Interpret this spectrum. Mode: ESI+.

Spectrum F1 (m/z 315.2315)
315.2309 (100, C21H31O2+ precursor), 297.2204 (23, C21H29O+ (H2O lost)), 287.2358 (13, C20H31O+ (CO lost)), 279.2099 (10, C21H27+ (2 H2O lost)), 269.2259 (12, C20H29+ (CH2O2 lost)), 243.2101 (12, C18H27+ (C3H4O2 lost)), 243.1744 (4, C17H23O+ (C4H8O lost)), 241.1582 (6, C17H21O+ (C4H10O lost)), 228.1459 (8), 227.1786 (5, C17H23+ (C4H8O2 lost)), 227.1428 (6, C16H19O+ (C5H12O lost)), 225.1634 (19, C17H21+ (C4H10O2 lost)), 223.1476 (9), 213.1634 (12, C16H21+), 211.1479 (5, C16H19+), 203.1791 (25, C15H23+), 199.1478 (7, C15H19+), 197.1320 (5, C15H17+), 187.1478 (9, C14H19+), 185.1321 (5, C14H17+), 175.1476 (6, C13H19+), 173.1324 (8, C13H17+), 171.1163 (5, C13H15+), 161.1320 (6, C12H17+), 147.1167 (7, C11H15+), 135.1166 (7, C10H15+), 133.1009 (5, C10H13+), 123.1166 (7, C9H15+), 121.1009 (5, C9H13+), 121.0645 (11, C8H9O+), 119.0853 (5, C9H11+), 111.0802 (34, C7H11O+), 109.1011 (6, C8H13+), 107.0853 (5, C8H11+), 95.0854 (6, C7H11+), 81.0698 (5, C6H9+)
Annotation: Composition C21H31O2+; not identified further. Eluted at 7.3 min.

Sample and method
Organism: Alternaria
Acquired on: Q Exactive
Time: 3 weeks
Extract: ethyl acetate
Material: fungal culture extract
Method: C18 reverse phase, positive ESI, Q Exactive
Dataset: Chemical and Genetic Fungal Diversity
